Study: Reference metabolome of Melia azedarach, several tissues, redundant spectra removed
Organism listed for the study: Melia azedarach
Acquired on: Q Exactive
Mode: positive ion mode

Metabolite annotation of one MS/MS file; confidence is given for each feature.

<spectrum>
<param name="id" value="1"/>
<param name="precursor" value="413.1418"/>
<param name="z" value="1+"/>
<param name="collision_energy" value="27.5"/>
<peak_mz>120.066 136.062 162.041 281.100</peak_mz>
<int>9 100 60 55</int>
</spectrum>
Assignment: [M+H]+, C15H20N6O8, CC(O)C(NC(=O)Nc1ncnc2c1ncn2C1OC(CO)C(O)C1O)C(=O)O, N6-Threonylcarbamoyladenosine [level 2] A positional isomer or stereoisomer could give the same spectrum. Belongs to Nucleosides, nucleotides, and analogues / Purine nucleosides.
Peak assignments: 120.066 = C4H10NO3+ (piece *NC(C(=O)O)C(C)O); 136.062 = C5H6N5+ protonated adenine; 162.041 = C6H4N5O+; 281.100 = C10H13N6O4+ (piece *n1cnc2c(NC(=O)NC(C(=O)O)C(C)O)ncnc21)

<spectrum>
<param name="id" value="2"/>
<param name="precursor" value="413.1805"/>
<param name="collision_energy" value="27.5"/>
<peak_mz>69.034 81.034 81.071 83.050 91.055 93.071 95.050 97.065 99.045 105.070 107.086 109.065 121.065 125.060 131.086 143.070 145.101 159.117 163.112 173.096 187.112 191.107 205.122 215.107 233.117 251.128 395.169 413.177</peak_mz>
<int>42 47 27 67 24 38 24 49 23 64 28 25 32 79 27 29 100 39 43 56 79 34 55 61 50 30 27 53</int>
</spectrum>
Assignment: Unknown.

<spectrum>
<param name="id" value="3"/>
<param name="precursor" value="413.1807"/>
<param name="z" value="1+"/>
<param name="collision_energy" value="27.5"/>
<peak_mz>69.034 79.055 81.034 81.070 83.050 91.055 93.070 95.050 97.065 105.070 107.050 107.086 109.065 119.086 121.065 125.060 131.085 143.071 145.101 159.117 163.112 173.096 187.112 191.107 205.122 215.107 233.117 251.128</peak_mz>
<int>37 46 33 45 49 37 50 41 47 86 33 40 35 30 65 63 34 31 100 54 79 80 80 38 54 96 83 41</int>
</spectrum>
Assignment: Composition C20H29O9+; not identified further.
Peak assignments: 69.034 = C4H5O+; 79.055 = C6H7+; 81.034 = C5H5O+; 81.070 = C6H9+; 83.050 = C5H7O+; 91.055 = C7H7+; 93.070 = C7H9+; 95.050 = C6H7O+; 97.065 = C6H9O+; 105.070 = C8H9+; 107.050 = C7H7O+; 107.086 = C8H11+; 109.065 = C7H9O+; 119.086 = C9H11+; 121.065 = C8H9O+; 125.060 = C7H9O2+; 131.085 = C10H11+; 143.071 = C7H11O3+; 145.101 = C11H13+; 159.117 = C12H15+; 163.112 = C11H15O+; 173.096 = C12H13O+; 187.112 = C13H15O+; 191.107 = C12H15O2+; 205.122 = C13H17O2+; 215.107 = C14H15O2+ (C6H14O7 lost); 233.117 = C14H17O3+ (C6H12O6 lost); 251.128 = C14H19O4+ (C6H10O5 lost)

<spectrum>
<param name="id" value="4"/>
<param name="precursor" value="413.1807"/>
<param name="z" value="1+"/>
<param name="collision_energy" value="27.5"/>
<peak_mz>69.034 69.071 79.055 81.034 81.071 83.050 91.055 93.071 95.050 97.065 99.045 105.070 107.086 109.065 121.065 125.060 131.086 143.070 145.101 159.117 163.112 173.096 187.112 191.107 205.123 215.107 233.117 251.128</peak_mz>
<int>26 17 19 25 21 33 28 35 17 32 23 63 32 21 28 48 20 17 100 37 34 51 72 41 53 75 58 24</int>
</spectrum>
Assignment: Composition C20H29O9+; not identified further.
Peak assignments: 69.034 = C4H5O+; 69.071 = C5H9+; 79.055 = C6H7+; 81.034 = C5H5O+; 81.071 = C6H9+; 83.050 = C5H7O+; 91.055 = C7H7+; 93.071 = C7H9+; 95.050 = C6H7O+; 97.065 = C6H9O+; 99.045 = C5H7O2+; 105.070 = C8H9+; 107.086 = C8H11+; 109.065 = C7H9O+; 121.065 = C8H9O+; 125.060 = C7H9O2+; 131.086 = C10H11+; 143.070 = C7H11O3+; 145.101 = C11H13+; 159.117 = C12H15+; 163.112 = C11H15O+; 173.096 = C12H13O+; 187.112 = C13H15O+; 191.107 = C12H15O2+; 205.123 = C13H17O2+; 215.107 = C14H15O2+ (C6H14O7 lost); 233.117 = C14H17O3+ (C6H12O6 lost); 251.128 = C14H19O4+ (C6H10O5 lost)

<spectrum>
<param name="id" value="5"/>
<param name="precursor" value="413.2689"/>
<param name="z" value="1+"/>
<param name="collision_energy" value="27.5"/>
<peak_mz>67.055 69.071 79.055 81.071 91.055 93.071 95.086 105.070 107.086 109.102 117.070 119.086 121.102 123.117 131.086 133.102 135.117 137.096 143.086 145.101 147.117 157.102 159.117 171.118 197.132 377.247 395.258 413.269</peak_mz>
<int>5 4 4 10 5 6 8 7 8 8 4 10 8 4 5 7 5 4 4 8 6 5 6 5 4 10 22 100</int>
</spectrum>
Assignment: Composition C26H37O4+; not identified further.
Peak assignments: 67.055 = C5H7+; 69.071 = C5H9+; 79.055 = C6H7+; 81.071 = C6H9+; 91.055 = C7H7+; 93.071 = C7H9+; 95.086 = C7H11+; 105.070 = C8H9+; 107.086 = C8H11+; 109.102 = C8H13+; 117.070 = C9H9+; 119.086 = C9H11+; 121.102 = C9H13+; 123.117 = C9H15+; 131.086 = C10H11+; 133.102 = C10H13+; 135.117 = C10H15+; 137.096 = C9H13O+; 143.086 = C11H11+; 145.101 = C11H13+; 147.117 = C11H15+; 157.102 = C12H13+; 159.117 = C12H15+; 171.118 = C13H15+; 197.132 = C15H17+; 377.247 = C26H33O2+ (2 H2O lost); 395.258 = C26H35O3+ (H2O lost); 413.269 = precursor

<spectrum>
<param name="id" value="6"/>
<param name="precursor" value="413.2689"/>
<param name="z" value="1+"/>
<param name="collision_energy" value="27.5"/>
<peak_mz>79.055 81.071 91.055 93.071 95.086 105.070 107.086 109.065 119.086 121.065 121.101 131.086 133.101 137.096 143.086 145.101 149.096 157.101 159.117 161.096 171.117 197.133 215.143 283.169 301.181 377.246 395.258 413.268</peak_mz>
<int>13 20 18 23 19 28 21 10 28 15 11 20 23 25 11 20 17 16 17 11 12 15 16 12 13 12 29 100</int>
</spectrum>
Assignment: Composition C26H37O4+; not identified further.
Candidates for C26H36O4 [M+H]+, with the chance of each: CC1(C)C(=O)C=CC2(C)C1CC(O)C1(C)C3=CCC(C4COC(=O)C4)C3(C)CCC21: 0.18; something else: 0.82
Peak assignments: 79.055 = C6H7+; 81.071 = C6H9+; 91.055 = C7H7+; 93.071 = C7H9+; 95.086 = C7H11+; 105.070 = C8H9+; 107.086 = C8H11+; 109.065 = C7H9O+; 119.086 = C9H11+; 121.065 = C8H9O+; 121.101 = C9H13+; 131.086 = C10H11+; 133.101 = C10H13+; 137.096 = C9H13O+; 143.086 = C11H11+; 145.101 = C11H13+; 149.096 = C10H13O+; 157.101 = C12H13+; 159.117 = C12H15+; 161.096 = C11H13O+; 171.117 = C13H15+; 197.133 = C15H17+; 215.143 = C15H19O+ (C11H18O3 lost); 283.169 = C19H23O2+ (C7H14O2 lost); 301.181 = C19H25O3+ (C7H12O lost); 395.258 = C26H35O3+ (H2O lost); 413.268 = precursor

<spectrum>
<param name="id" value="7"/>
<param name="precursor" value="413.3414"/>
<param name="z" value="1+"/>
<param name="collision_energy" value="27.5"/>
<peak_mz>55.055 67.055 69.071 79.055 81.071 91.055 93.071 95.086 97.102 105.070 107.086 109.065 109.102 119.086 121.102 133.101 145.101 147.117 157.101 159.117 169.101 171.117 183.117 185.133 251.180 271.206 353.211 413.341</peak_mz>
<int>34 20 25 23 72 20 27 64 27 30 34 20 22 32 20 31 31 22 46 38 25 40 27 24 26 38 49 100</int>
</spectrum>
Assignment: Composition C28H45O2+; not identified further. Class: Steroids and steroid derivatives.
Candidates for C28H44O2 [M+H]+, with the chance of each: 1alpha-hydroxyvitamin D2, C=C1C(=CC=C2CCCC3(C)C2CCC3C(C)C=CC(C)C(C)C)CC(O)CC1O: 0.39; CC1CCC2(CC1)OC1CC3C4CC=C5CC(O)CCC5(C)C4CCC3(C)C1C2C: 0.05; CC(C)C(C)C=CC(C)(O)C1CCC2C3=CC=C4CC(O)CCC4(C)C3CCC21C: 0.05; C=C(C=CC(C)C1CCC2C3CC4OC45CC(O)CCC5(C)C3CCC12C)C(C)C (in silico): 0.03; C=C(C=CC(C)C1CCC2C3C(O)C=C4CC(O)CCC4(C)C3CCC12C)C(C)C (in silico): 0.03; something else: 0.45
Peak assignments: 55.055 = C4H7+; 67.055 = C5H7+; 69.071 = C5H9+; 79.055 = C6H7+; 81.071 = C6H9+; 91.055 = C7H7+; 93.071 = C7H9+; 95.086 = C7H11+; 97.102 = C7H13+; 105.070 = C8H9+; 107.086 = C8H11+; 109.065 = C7H9O+; 109.102 = C8H13+; 119.086 = C9H11+; 121.102 = C9H13+; 133.101 = C10H13+; 145.101 = C11H13+; 147.117 = C11H15+; 157.101 = C12H13+; 159.117 = C12H15+; 169.101 = C13H13+; 171.117 = C13H15+; 183.117 = C14H15+; 185.133 = C14H17+; 271.206 = C19H27O+ (C9H18O lost); 413.341 = precursor

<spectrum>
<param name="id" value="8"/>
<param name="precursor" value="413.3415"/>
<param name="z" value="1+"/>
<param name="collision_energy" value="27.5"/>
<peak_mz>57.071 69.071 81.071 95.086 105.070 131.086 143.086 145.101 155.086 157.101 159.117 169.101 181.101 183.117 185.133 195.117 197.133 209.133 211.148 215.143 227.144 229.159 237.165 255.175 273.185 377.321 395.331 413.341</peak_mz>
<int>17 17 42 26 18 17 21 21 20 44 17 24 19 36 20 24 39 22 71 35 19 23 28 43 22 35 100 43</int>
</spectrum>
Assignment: Composition C28H45O2+; not identified further. Class: Steroids and steroid derivatives.
Peak assignments: 57.071 = C4H9+; 69.071 = C5H9+; 81.071 = C6H9+; 95.086 = C7H11+; 105.070 = C8H9+; 131.086 = C10H11+; 143.086 = C11H11+; 145.101 = C11H13+; 155.086 = C12H11+; 157.101 = C12H13+; 159.117 = C12H15+; 169.101 = C13H13+; 181.101 = C14H13+; 183.117 = C14H15+; 185.133 = C14H17+; 195.117 = C15H15+; 197.133 = C15H17+; 209.133 = C16H17+; 211.148 = C16H19+; 215.143 = C15H19O+ (C13H26O lost); 227.144 = C16H19O+ (C12H26O lost); 229.159 = C16H21O+ (C12H24O lost); 255.175 = C18H23O+ (C10H22O lost); 377.321 = C28H41+ (2 H2O lost); 395.331 = C28H43O+ (H2O lost); 413.341 = precursor

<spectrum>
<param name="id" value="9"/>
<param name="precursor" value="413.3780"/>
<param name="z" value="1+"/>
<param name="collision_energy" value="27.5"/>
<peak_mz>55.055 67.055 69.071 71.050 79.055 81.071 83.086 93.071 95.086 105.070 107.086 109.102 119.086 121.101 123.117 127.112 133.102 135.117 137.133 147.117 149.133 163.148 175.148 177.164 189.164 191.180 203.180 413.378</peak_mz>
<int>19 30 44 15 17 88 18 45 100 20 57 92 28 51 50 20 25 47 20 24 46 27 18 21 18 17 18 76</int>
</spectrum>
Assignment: Composition C29H49O+; not identified further. Class: Steroids and steroid derivatives.
Peak assignments: 55.055 = C4H7+; 67.055 = C5H7+; 69.071 = C5H9+; 71.050 = C4H7O+; 79.055 = C6H7+; 81.071 = C6H9+; 83.086 = C6H11+; 93.071 = C7H9+; 95.086 = C7H11+; 105.070 = C8H9+; 107.086 = C8H11+; 109.102 = C8H13+; 119.086 = C9H11+; 121.101 = C9H13+; 123.117 = C9H15+; 127.112 = C8H15O+; 133.102 = C10H13+; 135.117 = C10H15+; 137.133 = C10H17+; 147.117 = C11H15+; 149.133 = C11H17+; 163.148 = C12H19+; 175.148 = C13H19+; 177.164 = C13H21+; 189.164 = C14H21+; 191.180 = C14H23+; 203.180 = C15H23+; 413.378 = precursor

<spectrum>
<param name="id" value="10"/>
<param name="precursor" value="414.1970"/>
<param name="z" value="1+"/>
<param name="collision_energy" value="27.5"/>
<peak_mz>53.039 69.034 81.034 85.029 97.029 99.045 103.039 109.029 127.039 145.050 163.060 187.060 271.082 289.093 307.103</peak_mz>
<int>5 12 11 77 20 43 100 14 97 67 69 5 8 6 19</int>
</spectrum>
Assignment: C16H32NO11+; most likely C16H28O11 as [M+NH4]+. No structure assigned.
Peak assignments: 53.039 = C4H5+; 69.034 = C4H5O+; 81.034 = C5H5O+; 85.029 = C4H5O2+; 97.029 = C5H5O2+; 99.045 = C5H7O2+; 103.039 = C4H7O3+; 109.029 = C6H5O2+; 127.039 = C6H7O3+; 145.050 = C6H9O4+; 163.060 = C6H11O5+; 187.060 = C8H11O5+

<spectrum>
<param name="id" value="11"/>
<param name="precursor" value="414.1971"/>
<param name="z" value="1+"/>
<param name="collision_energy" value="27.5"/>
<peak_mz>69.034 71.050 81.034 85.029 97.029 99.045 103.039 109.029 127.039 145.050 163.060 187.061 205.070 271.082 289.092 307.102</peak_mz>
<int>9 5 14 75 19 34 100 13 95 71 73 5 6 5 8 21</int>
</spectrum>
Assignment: C16H32NO11+; most likely C16H28O11 as [M+NH4]+. No structure assigned.
Peak assignments: 69.034 = C4H5O+; 71.050 = C4H7O+; 81.034 = C5H5O+; 85.029 = C4H5O2+; 97.029 = C5H5O2+; 99.045 = C5H7O2+; 103.039 = C4H7O3+; 109.029 = C6H5O2+; 127.039 = C6H7O3+; 145.050 = C6H9O4+; 163.060 = C6H11O5+; 187.061 = C8H11O5+

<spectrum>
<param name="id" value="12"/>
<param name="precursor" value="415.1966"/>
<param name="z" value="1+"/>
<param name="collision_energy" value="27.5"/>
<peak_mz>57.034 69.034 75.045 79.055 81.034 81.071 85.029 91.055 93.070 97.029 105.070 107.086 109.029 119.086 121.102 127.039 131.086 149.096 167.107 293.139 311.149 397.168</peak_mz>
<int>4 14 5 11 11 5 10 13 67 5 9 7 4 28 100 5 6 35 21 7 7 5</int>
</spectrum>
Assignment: Composition C20H31O9+; not identified further.
Peak assignments: 57.034 = C3H5O+; 69.034 = C4H5O+; 75.045 = C3H7O2+; 79.055 = C6H7+; 81.034 = C5H5O+; 81.071 = C6H9+; 85.029 = C4H5O2+; 91.055 = C7H7+; 93.070 = C7H9+; 97.029 = C5H5O2+; 105.070 = C8H9+; 107.086 = C8H11+; 109.029 = C6H5O2+; 119.086 = C9H11+; 121.102 = C9H13+; 127.039 = C6H7O3+; 131.086 = C10H11+; 149.096 = C10H13O+; 167.107 = C10H15O2+; 293.139 = C16H21O5+ (C4H10O4 lost); 311.149 = C16H23O6+ (C4H8O3 lost)

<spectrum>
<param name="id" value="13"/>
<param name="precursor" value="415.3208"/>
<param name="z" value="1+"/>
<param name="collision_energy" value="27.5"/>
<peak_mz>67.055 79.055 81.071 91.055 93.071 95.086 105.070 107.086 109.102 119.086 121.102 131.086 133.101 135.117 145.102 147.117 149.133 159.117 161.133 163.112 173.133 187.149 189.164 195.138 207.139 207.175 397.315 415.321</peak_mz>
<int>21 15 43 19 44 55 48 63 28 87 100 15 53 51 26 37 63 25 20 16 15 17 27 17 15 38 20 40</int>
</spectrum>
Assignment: Level 3: related to the [M+H-2H2O]+ ion of Obeticholic acid, CCC1C(O)C2C3CCC(C(C)CCC(=O)O)C3(C)CCC2C2(C)CCC(O)CC12, with +CH2O (+30.0106 Da). Ion formula C27H43O3+. The link is tentative.
Peak assignments: 67.055 = C5H7+; 79.055 = C6H7+; 81.071 = C6H9+; 91.055 = C7H7+; 93.071 = C7H9+; 95.086 = C7H11+; 105.070 = C8H9+; 107.086 = C8H11+; 109.102 = C8H13+; 119.086 = C9H11+; 121.102 = C9H13+; 131.086 = C10H11+; 133.101 = C10H13+; 135.117 = C10H15+; 145.102 = C11H13+; 147.117 = C11H15+; 149.133 = C11H17+; 159.117 = C12H15+; 161.133 = C12H17+; 163.112 = C11H15O+; 173.133 = C13H17+; 187.149 = C14H19+; 189.164 = C14H21+; 195.138 = C12H19O2+; 207.139 = C13H19O2+; 207.175 = C14H23O+; 415.321 = precursor

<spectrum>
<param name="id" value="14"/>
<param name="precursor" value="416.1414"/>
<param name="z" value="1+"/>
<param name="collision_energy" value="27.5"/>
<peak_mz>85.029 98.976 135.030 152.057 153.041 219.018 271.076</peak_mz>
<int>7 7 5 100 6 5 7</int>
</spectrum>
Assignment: C15H22N5O9+; most likely C15H21N5O9 as [M+H]+. No structure assigned.
Peak assignments: 85.029 = C4H5O2+; 135.030 = C5H3N4O+; 152.057 = C5H6N5O+; 153.041 = C5H5N4O2+

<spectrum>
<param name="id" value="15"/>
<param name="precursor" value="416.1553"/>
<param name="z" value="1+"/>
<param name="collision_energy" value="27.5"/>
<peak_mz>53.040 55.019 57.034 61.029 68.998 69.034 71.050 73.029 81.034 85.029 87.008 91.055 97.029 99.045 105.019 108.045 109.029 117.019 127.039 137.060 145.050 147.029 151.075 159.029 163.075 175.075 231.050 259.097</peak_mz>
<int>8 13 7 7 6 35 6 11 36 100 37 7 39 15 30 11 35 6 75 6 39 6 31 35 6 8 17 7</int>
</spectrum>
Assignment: C18H26NO10+; most likely C18H22O10 as [M+NH4]+. No structure assigned.
Peak assignments: 53.040 = C4H5+; 55.019 = C3H3O+; 57.034 = C3H5O+; 61.029 = C2H5O2+; 68.998 = C3HO2+; 69.034 = C4H5O+; 71.050 = C4H7O+; 73.029 = C3H5O2+; 81.034 = C5H5O+; 85.029 = C4H5O2+; 87.008 = C3H3O3+; 91.055 = C7H7+; 97.029 = C5H5O2+; 99.045 = C5H7O2+; 105.019 = C3H5O4+; 109.029 = C6H5O2+; 117.019 = C4H5O4+; 127.039 = C6H7O3+; 137.060 = C8H9O2+; 145.050 = C6H9O4+; 147.029 = C5H7O5+; 151.075 = C9H11O2+; 159.029 = C6H7O5+; 175.075 = C11H11O2+; 231.050 = C9H11O7+ (C9H15NO3 lost); 259.097 = C15H15O4+ (C3H11NO6 lost)

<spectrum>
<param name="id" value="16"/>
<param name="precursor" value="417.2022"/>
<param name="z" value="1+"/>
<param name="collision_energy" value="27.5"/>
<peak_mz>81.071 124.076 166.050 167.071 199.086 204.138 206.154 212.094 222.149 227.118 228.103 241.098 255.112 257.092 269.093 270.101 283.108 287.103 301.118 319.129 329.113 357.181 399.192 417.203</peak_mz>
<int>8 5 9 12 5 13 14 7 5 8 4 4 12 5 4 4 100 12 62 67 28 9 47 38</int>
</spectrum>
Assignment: C22H29N2O6+; most likely C22H28N2O6 as [M+H]+. No structure assigned.
Peak assignments: 81.071 = C6H9+; 124.076 = C7H10NO+; 166.050 = C8H8NO3+; 167.071 = C9H11O3+; 204.138 = C13H18NO+; 206.154 = C13H20NO+; 222.149 = C13H20NO2+ (C9H9NO4 lost); 227.118 = C14H15N2O+ (C8H14O5 lost); 228.103 = C14H14NO2+ (C8H15NO4 lost); 241.098 = C14H13N2O2+ (C8H16O4 lost); 257.092 = C14H13N2O3+ (C8H16O3 lost); 269.093 = C15H13N2O3+ (C7H16O3 lost); 283.108 = C16H15N2O3+ (C6H14O3 lost); 287.103 = C15H15N2O4+ (C7H14O2 lost); 301.118 = C16H17N2O4+ (C6H12O2 lost); 319.129 = C16H19N2O5+ (C6H10O lost); 329.113 = C17H17N2O5+ (C5H12O lost); 357.181 = C20H25N2O4+ (C2H4O2 lost); 399.192 = C22H27N2O5+ (H2O lost); 417.203 = precursor

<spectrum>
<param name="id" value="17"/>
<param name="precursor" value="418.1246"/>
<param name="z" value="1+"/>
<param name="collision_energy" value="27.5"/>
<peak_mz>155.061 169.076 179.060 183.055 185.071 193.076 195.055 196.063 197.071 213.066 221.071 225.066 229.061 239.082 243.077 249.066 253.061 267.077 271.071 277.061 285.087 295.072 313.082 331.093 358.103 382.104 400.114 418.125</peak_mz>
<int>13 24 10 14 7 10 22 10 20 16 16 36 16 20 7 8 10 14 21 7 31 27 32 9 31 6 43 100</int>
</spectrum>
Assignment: C19H20N3O8+; most likely C19H19N3O8 as [M+H]+. No structure assigned. Class: Harmala alkaloids.
Peak assignments: 155.061 = C10H7N2+; 169.076 = C11H9N2+; 179.060 = C12H7N2+; 183.055 = C11H7N2O+; 185.071 = C11H9N2O+; 193.076 = C13H9N2+; 195.055 = C12H7N2O+; 196.063 = C12H8N2O+•; 197.071 = C12H9N2O+; 213.066 = C12H9N2O2+; 221.071 = C14H9N2O+ (C5H11NO7 lost); 225.066 = C13H9N2O2+ (C6H11NO6 lost); 229.061 = C12H9N2O3+ (C7H11NO5 lost); 239.082 = C14H11N2O2+ (C5H9NO6 lost); 243.077 = C13H11N2O3+ (C6H9NO5 lost); 249.066 = C15H9N2O2+ (C4H11NO6 lost); 253.061 = C14H9N2O3+ (C5H11NO5 lost); 267.077 = C15H11N2O3+ (C4H9NO5 lost); 271.071 = C14H11N2O4+ (C5H9NO4 lost); 277.061 = C16H9N2O3+ (C3H11NO5 lost); 285.087 = C15H13N2O4+ (C4H7NO4 lost); 295.072 = C16H11N2O4+ (C3H9NO4 lost); 313.082 = C16H13N2O5+ (C3H7NO3 lost); 331.093 = C16H15N2O6+ (C3H5NO2 lost); 358.103 = C17H16N3O6+ (C2H4O2 lost); 382.104 = C19H16N3O6+ (2 H2O lost); 400.114 = C19H18N3O7+ (H2O lost); 418.125 = precursor

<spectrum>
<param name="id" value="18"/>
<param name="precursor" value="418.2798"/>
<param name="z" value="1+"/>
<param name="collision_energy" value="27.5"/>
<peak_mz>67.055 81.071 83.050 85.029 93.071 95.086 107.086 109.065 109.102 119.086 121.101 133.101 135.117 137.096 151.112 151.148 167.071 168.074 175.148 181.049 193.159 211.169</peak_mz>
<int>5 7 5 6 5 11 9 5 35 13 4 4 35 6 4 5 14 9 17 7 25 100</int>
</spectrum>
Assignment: C21H40NO7+; most likely C21H36O7 as [M+NH4]+. No structure assigned. Class: Fatty Acyls.
Peak assignments: 67.055 = C5H7+; 81.071 = C6H9+; 83.050 = C5H7O+; 85.029 = C4H5O2+; 93.071 = C7H9+; 95.086 = C7H11+; 107.086 = C8H11+; 109.065 = C7H9O+; 109.102 = C8H13+; 119.086 = C9H11+; 121.101 = C9H13+; 133.101 = C10H13+; 135.117 = C10H15+; 137.096 = C9H13O+; 151.112 = C10H15O+; 151.148 = C11H19+; 167.071 = C9H11O3+; 175.148 = C13H19+; 181.049 = C9H9O4+; 193.159 = C13H21O+; 211.169 = C13H23O2+

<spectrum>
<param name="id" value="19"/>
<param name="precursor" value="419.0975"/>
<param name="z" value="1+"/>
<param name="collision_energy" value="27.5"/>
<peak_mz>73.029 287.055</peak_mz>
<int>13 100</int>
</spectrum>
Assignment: Level 2: Kaempferol-3-O-arabinoside | C20H18O10 | [M+H]+ | O=c1c(OC2OCC(O)C(O)C2O)c(-c2ccc(O)cc2)oc2cc(O)cc(O)c12 Stereochemistry is not determined.
Peak assignments: 73.029 = C3H5O2+; 287.055 = C15H11O6+ (C5H8O4 lost)

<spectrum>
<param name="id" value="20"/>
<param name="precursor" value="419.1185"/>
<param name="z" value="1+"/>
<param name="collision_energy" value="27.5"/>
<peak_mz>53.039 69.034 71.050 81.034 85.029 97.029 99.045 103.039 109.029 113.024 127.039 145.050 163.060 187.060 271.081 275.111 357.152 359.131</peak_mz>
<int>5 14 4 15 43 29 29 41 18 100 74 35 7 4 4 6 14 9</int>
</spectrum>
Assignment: C17H23O12+; most likely C17H22O12 as [M+H]+. No structure assigned.
Candidates for C17H22O12 [M+H]+, with the chance of each: CC(O)(CC(=O)O)CC(=O)OCC1OC(Oc2coccc2=O)C(O)C(O)C1O (in silico): 0.18; something else: 0.82
Peak assignments: 53.039 = C4H5+; 69.034 = C4H5O+; 71.050 = C4H7O+; 81.034 = C5H5O+; 85.029 = C4H5O2+; 97.029 = C5H5O2+; 99.045 = C5H7O2+; 103.039 = C4H7O3+; 109.029 = C6H5O2+; 113.024 = C5H5O3+; 127.039 = C6H7O3+; 145.050 = C6H9O4+; 163.060 = C6H11O5+; 187.060 = C8H11O5+

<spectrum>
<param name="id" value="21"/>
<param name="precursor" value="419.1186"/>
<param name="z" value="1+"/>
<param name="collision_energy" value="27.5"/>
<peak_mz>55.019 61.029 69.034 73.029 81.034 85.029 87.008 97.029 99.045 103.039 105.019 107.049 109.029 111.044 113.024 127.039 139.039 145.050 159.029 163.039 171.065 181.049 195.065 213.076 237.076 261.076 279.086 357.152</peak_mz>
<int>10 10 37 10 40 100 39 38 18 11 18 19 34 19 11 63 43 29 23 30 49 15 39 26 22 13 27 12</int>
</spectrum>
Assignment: C17H23O12+; most likely C17H22O12 as [M+H]+. No structure assigned.
Candidates for C17H22O12 [M+H]+, with the chance of each: COc1cc(OC2OC(COC(=O)CC(=O)O)C(O)C(O)C2O)cc(OC)c1O (in silico): 0.19; something else: 0.81
Peak assignments: 55.019 = C3H3O+; 61.029 = C2H5O2+; 69.034 = C4H5O+; 73.029 = C3H5O2+; 81.034 = C5H5O+; 85.029 = C4H5O2+; 87.008 = C3H3O3+; 97.029 = C5H5O2+; 99.045 = C5H7O2+; 103.039 = C4H7O3+; 105.019 = C3H5O4+; 107.049 = C7H7O+; 109.029 = C6H5O2+; 111.044 = C6H7O2+; 113.024 = C5H5O3+; 127.039 = C6H7O3+; 139.039 = C7H7O3+; 145.050 = C6H9O4+; 159.029 = C6H7O5+; 163.039 = C9H7O3+; 171.065 = C8H11O4+; 181.049 = C9H9O4+; 195.065 = C10H11O4+; 213.076 = C10H13O5+; 237.076 = C12H13O5+ (C5H10O7 lost); 261.076 = C14H13O5+ (C3H10O7 lost); 279.086 = C14H15O6+ (C3H8O6 lost)

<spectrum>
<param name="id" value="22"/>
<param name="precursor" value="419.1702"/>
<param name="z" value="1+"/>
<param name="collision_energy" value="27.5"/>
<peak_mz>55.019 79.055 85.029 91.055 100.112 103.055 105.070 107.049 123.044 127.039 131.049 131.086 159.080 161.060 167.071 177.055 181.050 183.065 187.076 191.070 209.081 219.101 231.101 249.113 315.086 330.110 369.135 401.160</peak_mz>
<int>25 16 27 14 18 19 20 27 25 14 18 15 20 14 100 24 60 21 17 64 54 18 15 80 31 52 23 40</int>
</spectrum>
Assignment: Composition C22H27O8+; not identified further.
Candidates, with the chance of each: syringaresinol, COc1cc(C2OCC3C(c4cc(OC)c(O)c(OC)c4)OCC23)cc(OC)c1O as [M+H]+: 0.15; COc1cc(C2OC(c3cc(OC)c(O)c(OC)c3)C(CO)C2CO)cc(OC)c1O as [M+H-H2O]+: 0.05; something else: 0.80
Peak assignments: 55.019 = C3H3O+; 79.055 = C6H7+; 85.029 = C4H5O2+; 91.055 = C7H7+; 103.055 = C8H7+; 105.070 = C8H9+; 107.049 = C7H7O+; 123.044 = C7H7O2+; 127.039 = C6H7O3+; 131.049 = C9H7O+; 131.086 = C10H11+; 159.080 = C11H11O+; 161.060 = C10H9O2+; 167.071 = C9H11O3+; 177.055 = C10H9O3+; 181.050 = C9H9O4+; 183.065 = C9H11O4+; 187.076 = C12H11O2+; 191.070 = C11H11O3+; 209.081 = C11H13O4+; 219.101 = C13H15O3+; 231.101 = C14H15O3+ (C8H12O5 lost); 249.113 = C14H17O4+ (C8H10O4 lost); 315.086 = C17H15O6+ (C5H12O2 lost); 330.110 = C18H18O6+•; 369.135 = C21H21O6+ (CH6O2 lost); 401.160 = C22H25O7+ (H2O lost)
